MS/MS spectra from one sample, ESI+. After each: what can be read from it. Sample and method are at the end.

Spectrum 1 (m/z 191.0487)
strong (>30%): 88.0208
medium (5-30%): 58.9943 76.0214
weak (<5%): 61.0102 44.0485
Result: Composition C6H11N2O3S+; not identified further. Class: Carboxylic acids and derivatives. Estimated probability 1.00. It comes off at 231 s.
Assigned peaks: m/z 88.0208 C3H6NS+; m/z 76.0214 C2H6NS+; m/z 58.9943 C2H3S+

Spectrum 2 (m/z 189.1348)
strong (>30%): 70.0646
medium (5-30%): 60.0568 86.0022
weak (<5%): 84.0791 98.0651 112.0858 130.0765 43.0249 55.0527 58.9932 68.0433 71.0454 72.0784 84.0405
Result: Ion C7H17N4O2+, likely [M+H]+ of C7H16N4O2; structure open. Class: Carboxylic acids and derivatives. Estimated probability 0.96. It comes off at 231 s.
Assigned peaks: m/z 84.0791 C5H10N+; m/z 70.0646 C4H8N+
Candidates for C7H16N4O2 [M+H]+, with the chance of each: Arginine methyl ester, COC(=O)C(N)CCCN=C(N)N (11%); none of these (89%)

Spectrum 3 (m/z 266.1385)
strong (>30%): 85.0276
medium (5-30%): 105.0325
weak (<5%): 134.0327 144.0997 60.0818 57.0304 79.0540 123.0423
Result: Composition C14H20NO4+; not identified further. Estimated probability 1.00. It comes off at 236 s.
Assigned peaks: m/z 105.0325 C7H5O+; m/z 85.0276 C4H5O2+

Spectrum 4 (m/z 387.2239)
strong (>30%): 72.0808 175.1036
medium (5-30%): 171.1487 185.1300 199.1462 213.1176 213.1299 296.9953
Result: Ion C17H31N4O6+, likely [M+H]+ of C17H30N4O6; structure open. Estimated probability 0.96. It comes off at 236 s.
Assigned peaks: m/z 213.1176 C5H17N4O5+; m/z 199.1462 C15H19+; m/z 185.1300 C9H17N2O2+; m/z 171.1487 C9H19N2O+; m/z 72.0808 C4H10N+
Candidates for C17H30N4O6 [M+H]+, with the chance of each: CC(=O)NC(C)C(=O)NC(C(=O)NC(C(=O)NCC(=O)O)C(C)C)C(C)C (in silico) (14%); none of these (86%)

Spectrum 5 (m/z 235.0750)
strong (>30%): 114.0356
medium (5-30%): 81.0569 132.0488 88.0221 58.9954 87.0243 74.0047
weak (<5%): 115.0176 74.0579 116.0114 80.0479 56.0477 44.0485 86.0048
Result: Ion C8H15N2O4S+, likely [M+H]+ of C8H14N2O4S; structure open. Class: Carboxylic acids and derivatives. Estimated probability 0.95. It comes off at 239 s.
Assigned peaks: m/z 132.0488 C5H10NOS+; m/z 114.0356 C5H8NS+; m/z 88.0221 C3H6NS+; m/z 74.0047 C2H4NS+; m/z 58.9954 C2H3S+

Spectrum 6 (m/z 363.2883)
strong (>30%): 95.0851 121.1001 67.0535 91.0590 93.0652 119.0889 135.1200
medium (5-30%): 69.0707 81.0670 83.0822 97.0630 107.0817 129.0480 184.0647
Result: Composition C21H40NaO3+; not identified further. Another ion of the same compound would help confirm this. Estimated probability 0.97. It comes off at 239 s.
Assigned peaks: m/z 97.0630 C4H10NaO+; m/z 95.0851 C7H11+; m/z 69.0707 C5H9+; m/z 67.0535 C5H7+

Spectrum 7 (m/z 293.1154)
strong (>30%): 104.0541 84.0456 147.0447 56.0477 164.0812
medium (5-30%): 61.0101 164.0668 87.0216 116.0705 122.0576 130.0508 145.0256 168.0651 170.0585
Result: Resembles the [M+H]+ spectrum of gamma-Glutamylmethionine (CSCCC(N=C(O)CCC(N)C(=O)O)C(=O)O, m/z 279.1009); the precursor differs by +CH2. (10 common, 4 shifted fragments) Likely C11H20N2O5S, observed as [M+H]+. Most simply one more CH2 (methylated form or homolog), position undetermined. The scaffold is a hypothesis. It comes off at 240 s.
Assigned peaks: m/z 168.0651 C8H10NO3+; m/z 147.0447 C9H7O2+; m/z 130.0508 C5H8NO3+; m/z 116.0705 C5H10NO2+; m/z 104.0541 C4H10NS+; m/z 84.0456 C4H6NO+; m/z 61.0101 C2H5S+

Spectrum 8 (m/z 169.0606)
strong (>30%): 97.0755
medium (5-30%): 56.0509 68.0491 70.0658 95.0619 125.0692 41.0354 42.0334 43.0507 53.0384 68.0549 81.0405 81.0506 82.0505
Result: Best ion formula, uncertain: C7H9N2O3+. Estimated probability 0.81. It comes off at 242 s.
Assigned peaks: m/z 125.0692 C6H9N2O+ (CO2 lost); m/z 97.0755 C5H9N2+ (C2O3 lost); m/z 95.0619 C5H7N2+ (C2H2O3 lost); m/z 70.0658 C4H8N+ (C3HNO3 lost); m/z 68.0491 C4H6N+; m/z 56.0509 C3H6N+; m/z 53.0384 C4H5+; m/z 42.0334 C2H4N+

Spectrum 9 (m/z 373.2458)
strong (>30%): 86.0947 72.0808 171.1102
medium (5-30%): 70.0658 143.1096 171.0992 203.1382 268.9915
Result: Ion C17H33N4O5+, likely [M+H]+ of C17H32N4O5; structure open. Class: Polypeptides. Estimated probability 0.93. It comes off at 246 s.
Assigned peaks: m/z 203.1382 C9H19N2O3+; m/z 86.0947 C5H12N+; m/z 72.0808 C4H10N+; m/z 70.0658 C4H8N+
Candidates for C17H32N4O5 [M+H]+, with the chance of each: CCC(C)C(NC(=O)C(C)NC(=O)C(N)C(C)C)C(=O)NC(C)C(=O)O (9%); CCC(C)C(NC(=O)C(NC(=O)C(C)N)C(C)C)C(=O)NC(C)C(=O)O (6%); CCC(C)C(NC(=O)CN)C(=O)NC(CC(C)C)C(=O)NC(C)C(=O)O (5%); none of these (80%)

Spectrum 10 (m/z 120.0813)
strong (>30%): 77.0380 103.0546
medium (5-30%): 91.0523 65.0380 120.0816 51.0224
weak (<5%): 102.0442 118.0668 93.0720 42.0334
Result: Composition C8H10N+; not identified further. Estimated probability 1.00. It comes off at 247 s.
Assigned peaks: m/z 120.0816 C8H10N+ precursor; m/z 103.0546 C8H7+ (NH3 lost); m/z 77.0380 C6H5+ (C2H5N lost); m/z 65.0380 C5H5+ (C3H5N lost); m/z 51.0224 C4H3+ (C4H7N lost)

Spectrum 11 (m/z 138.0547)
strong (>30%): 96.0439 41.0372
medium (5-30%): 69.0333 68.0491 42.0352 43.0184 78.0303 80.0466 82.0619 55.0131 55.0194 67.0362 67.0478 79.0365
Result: Composition C7H8NO2+; not identified further. Estimated probability 1.00. It comes off at 249 s.
Assigned peaks: m/z 96.0439 C5H6NO+ (C2H2O lost); m/z 69.0333 C4H5O+ (C3H3NO lost); m/z 68.0491 C4H6N+ (C3H2O2 lost); m/z 55.0194 C3H3O+ (C4H5NO lost); m/z 43.0184 C2H3O+ (C5H5NO lost); m/z 42.0352 C2H4N+ (C5H4O2 lost); m/z 41.0372 C3H5+ (C4H3NO2 lost)

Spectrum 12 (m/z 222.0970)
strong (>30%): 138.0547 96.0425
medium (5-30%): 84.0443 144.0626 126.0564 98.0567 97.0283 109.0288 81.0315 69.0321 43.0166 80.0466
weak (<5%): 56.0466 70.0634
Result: Composition C8H16NO6+; not identified further. Class: Organooxygen compounds. Estimated probability 1.00. It comes off at 249 s.
Assigned peaks: m/z 138.0547 C7H8NO2+ (CH8O4 lost); m/z 126.0564 C6H8NO2+ (C2H8O4 lost); m/z 109.0288 C6H5O2+; m/z 97.0283 C5H5O2+; m/z 84.0443 C4H6NO+; m/z 69.0321 C4H5O+; m/z 43.0166 C2H3O+

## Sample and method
Organism: Homo sapiens
MS platform: ABI Sciex 6600 TripleTOF
This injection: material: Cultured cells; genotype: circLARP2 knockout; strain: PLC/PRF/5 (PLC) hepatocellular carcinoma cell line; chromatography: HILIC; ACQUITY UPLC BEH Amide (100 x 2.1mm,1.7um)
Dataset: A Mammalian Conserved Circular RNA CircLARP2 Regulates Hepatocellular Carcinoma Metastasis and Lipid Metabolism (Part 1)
